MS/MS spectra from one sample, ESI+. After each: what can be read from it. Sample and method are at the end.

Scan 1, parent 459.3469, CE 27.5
<55.0550, 0.051>(C4H7+)  <67.0550, 0.054>(C5H7+)  <69.0707, 0.074>(C5H9+)  <81.0706, 0.114>(C6H9+)
<93.0704, 0.043>(C7H9+)  <95.0861, 0.089>(C7H11+)  <107.0860, 0.047>(C8H11+)  <109.1015, 0.067>(C8H13+)
<137.0963, 0.081>(C9H13O+)  <149.0962, 0.092>(C10H13O+)  <163.1117, 0.056>(C11H15O+)  <165.0911, 1.000>(C10H13O2+)
<177.0911, 0.048>(C11H13O2+)  <191.1066, 0.063>(C12H15O2+)  <203.1063, 0.047>(C13H15O2+)  <205.1225, 0.188>(C13H17O2+)
<441.3366, 0.103>(C29H45O3+ loss of H2O)  <459.3515, 0.069>(C29H47O4+ precursor)
-> The ion is C29H47O4+. Likely class: Prenol lipids. (p = 1.00).

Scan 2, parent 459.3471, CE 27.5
<55.0551, 0.067>(C4H7+)  <67.0552, 0.115>(C5H7+)  <69.0706, 0.077>(C5H9+)  <81.0708, 0.152>(C6H9+)
<93.0705, 0.072>(C7H9+)  <95.0857, 0.155>(C7H11+)  <107.0861, 0.132>(C8H11+)  <109.1017, 0.121>(C8H13+)
<119.0857, 0.106>(C9H11+)  <137.0960, 0.077>(C9H13O+)  <149.0965, 0.097>(C10H13O+)  <165.0911, 1.000>(C10H13O2+)
<177.0913, 0.074>(C11H13O2+)  <203.1065, 0.077>(C13H15O2+)  <205.1222, 0.184>(C13H17O2+)  <429.1707, 0.085>
<441.3352, 0.114>(C29H45O3+ loss of H2O)  <459.3480, 0.093>(C29H47O4+ precursor)
-> The ion is C29H47O4+. Likely class: Prenol lipids. (p = 1.00).

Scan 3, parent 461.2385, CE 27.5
<55.0551, 0.089>(C4H7+)  <67.0551, 0.198>(C5H7+)  <69.0707, 0.070>(C5H9+)  <79.0550, 0.283>(C6H7+)
<81.0342, 0.067>(C5H5O+)  <81.0706, 0.191>(C6H9+)  <83.0499, 0.069>(C5H7O+)  <91.0547, 0.218>(C7H7+)
<93.0705, 0.271>(C7H9+)  <95.0496, 0.085>(C6H7O+)  <95.0861, 0.131>(C7H11+)  <105.0703, 0.176>(C8H9+)
<107.0859, 0.067>(C8H11+)  <119.0857, 0.108>(C9H11+)  <147.1169, 0.131>(C11H15+)  <171.1169, 0.113>(C13H15+)
<207.1383, 0.082>(C13H19O2+)  <281.1748, 1.000>(C16H25O4+)
-> Likely formula C22H36O10 ([M+H]+, ion C22H37O10+). (p = 0.93).

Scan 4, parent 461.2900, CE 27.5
<55.0551, 0.416>(C4H7+)  <67.0551, 0.904>(C5H7+)  <79.0550, 0.756>(C6H7+)  <81.0706, 0.752>(C6H9+)
<91.0548, 0.929>(C7H7+)  <93.0705, 0.728>(C7H9+)  <95.0862, 0.408>(C7H11+)  <105.0703, 0.642>(C8H9+)
<107.0860, 0.347>(C8H11+)  <117.0703, 0.511>(C9H9+)  <119.0859, 0.338>(C9H11+)  <129.0701, 0.527>(C10H9+)
<131.0857, 0.745>(C10H11+)  <143.0858, 0.476>(C11H11+)  <351.2319, 0.544>(C24H31O2+)  <369.2429, 0.474>(C24H33O3+ loss of C3H8O3)
<443.2801, 0.873>(C27H39O5+ loss of H2O)  <461.2904, 1.000>(C27H41O6+ precursor)
-> The ion is C27H41O6+. (p = 0.99).

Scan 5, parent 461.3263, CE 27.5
<55.0552, 0.082>(C4H7+)  <67.0551, 0.125>(C5H7+)  <69.0707, 0.147>(C5H9+)  <81.0706, 0.311>(C6H9+)
<93.0705, 0.153>(C7H9+)  <95.0860, 0.251>(C7H11+)  <107.0860, 0.114>(C8H11+)  <109.1016, 0.165>(C8H13+)
<135.1167, 0.089>(C10H15+)  <137.0597, 0.106>(C8H9O2+)  <151.0757, 0.153>(C9H11O2+)  <165.0545, 0.119>(C9H9O3+)
<165.0908, 0.104>(C10H13O2+)  <167.0704, 1.000>(C9H11O3+)  <205.0867, 0.096>(C12H13O3+)  <207.1014, 0.094>(C12H15O3+)
<425.3052, 0.114>(C28H41O3+ loss of 2 H2O)  <443.3142, 0.286>
-> The ion is C28H45O5+. (p = 0.99).

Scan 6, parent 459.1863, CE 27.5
<69.0707, 0.040>(C5H9+)  <137.0597, 1.000>(C8H9O2+)  <193.1224, 0.585>(C12H17O2+)
-> Ion formula probably C21H31O11+. (p = 0.87).
Possible structures for C21H30O11 [M+H]+ (probability): 12% CC1=CC2OC3C(O)CC(C)(C34CO4)C2(COC2OC(CO)C(O)C(O)C2O)C(O)C1=O; 88% not listed

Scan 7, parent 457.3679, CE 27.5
<93.0704, 0.101>(C7H9+)  <95.0861, 0.151>(C7H11+)  <107.0860, 0.111>(C8H11+)  <119.0858, 0.112>(C9H11+)
<121.0651, 0.624>(C8H9O+)  <121.1015, 0.128>(C9H13+)  <123.0807, 0.173>(C8H11O+)  <135.0805, 0.104>(C9H11O+)
<139.0754, 0.083>(C8H11O2+)  <149.0962, 0.211>(C10H13O+)  <159.0805, 0.111>(C11H11O+)  <161.0961, 0.146>(C11H13O+)
<189.1273, 0.114>(C13H17O+)  <201.1274, 0.135>(C14H17O+)  <243.1744, 0.561>(C17H23O+)  <261.1850, 1.000>(C17H25O2+)
<439.3571, 0.408>(C30H47O2+ loss of H2O)  <457.3695, 0.115>(C30H49O3+ precursor)
-> The ion is C30H49O3+. (p = 1.00).

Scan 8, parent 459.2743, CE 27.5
<55.0551, 0.216>(C4H7+)  <67.0551, 0.236>(C5H7+)  <79.0550, 0.279>(C6H7+)  <81.0342, 0.311>(C5H5O+)
<81.0706, 0.212>(C6H9+)  <83.0862, 0.144>(C6H11+)  <91.0549, 0.182>(C7H7+)  <93.0705, 0.153>(C7H9+)
<95.0497, 0.149>(C6H7O+)  <105.0703, 0.164>(C8H9+)  <107.0496, 0.140>(C7H7O+)  <107.0860, 0.151>(C8H11+)
<145.0649, 0.225>(C10H9O+)  <193.1222, 0.145>(C12H17O2+)  <273.1487, 0.176>(C17H21O3+)  <367.2270, 0.336>(C24H31O3+ loss of C3H8O3)
<385.2374, 0.354>(C24H33O4+ loss of C3H6O2)  <459.2745, 1.000>(C27H39O6+ precursor)
-> The ion is C27H39O6+. (p = 0.96).

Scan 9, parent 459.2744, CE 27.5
<55.0552, 0.419>(C4H7+)  <67.0551, 0.336>(C5H7+)  <79.0550, 0.372>(C6H7+)  <81.0706, 0.286>(C6H9+)
<83.0862, 0.197>(C6H11+)  <91.0548, 0.329>(C7H7+)  <97.1018, 0.320>(C7H13+)  <105.0704, 0.217>(C8H9+)
<117.0703, 0.444>(C9H9+)  <125.0964, 0.310>(C8H13O+)  <129.0701, 0.216>(C10H9+)  <131.0858, 0.292>(C10H11+)
<189.1120, 0.207>(C9H17O4+)  <215.1432, 0.664>(C15H19O+)  <227.1276, 0.273>(C12H19O4+)  <367.2273, 0.246>(C24H31O3+ loss of C3H8O3)
<441.2639, 0.464>(C27H37O5+ loss of H2O)  <459.2742, 1.000>(C27H39O6+ precursor)
-> The ion is C27H39O6+. (p = 0.95).

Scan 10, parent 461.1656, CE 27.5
<57.0344, 0.110>(C3H5O+)  <71.0499, 0.740>(C4H7O+)  <75.0448, 0.056>(C3H7O2+)  <83.0499, 0.093>(C5H7O+)
<85.0290, 1.000>(C4H5O2+)  <97.0292, 0.051>(C5H5O2+)  <121.0287, 0.403>(C7H5O2+)  <127.0396, 0.040>(C6H7O3+)
<129.0548, 0.406>(C6H9O3+)  <137.0456, 0.068>  <147.0654, 0.159>(C6H11O4+)  <153.0547, 0.275>(C8H9O3+)
-> The ion is C20H29O12+. (p = 1.00).

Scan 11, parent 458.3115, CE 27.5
<57.0708, 0.539>(C4H9+)  <87.0447, 0.097>(C4H7O2+)  <89.0603, 0.156>  <93.0706, 0.121>(C7H9+)
<103.0394, 1.000>(C4H7O3+)  <121.0650, 0.519>(C8H9O+)  <133.0860, 0.063>  <147.0655, 0.091>(C6H11O4+)
<165.0911, 0.193>(C10H13O2+)  <209.1173, 0.193>(C12H17O3+)  <227.1273, 0.097>(C12H19O4+)  <233.1904, 0.117>(C16H25O+)
<271.1539, 0.129>(C14H23O5+)  <277.2156, 0.088>(C18H29O2+)  <311.1490, 0.066>  <315.1805, 0.132>(C16H27O6+)
<329.1594, 0.225>(C16H25O7+)  <423.2752, 0.117>(C24H39O6+ loss of H2O + NH3)
-> Likely formula C24H40O7 ([M+NH4]+, ion C24H44NO7+). Likely class: Benzene and substituted derivatives. (p = 0.93).
Possible structures for C24H40O7 [M+NH4]+ (probability): 19% CC(C)(C)CC(C)(C)c1ccc(OCCOCCOCCOCCOCC(=O)O)cc1 (in silico); 81% not listed

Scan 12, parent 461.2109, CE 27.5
<242.0999, 1.000>(C9H17NNaO5+)
-> The ion is C18H34N2NaO10+. (p = 0.97).

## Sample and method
Source given for the study: Ardisia japonica
Mass spectrometer: Q Exactive
Title: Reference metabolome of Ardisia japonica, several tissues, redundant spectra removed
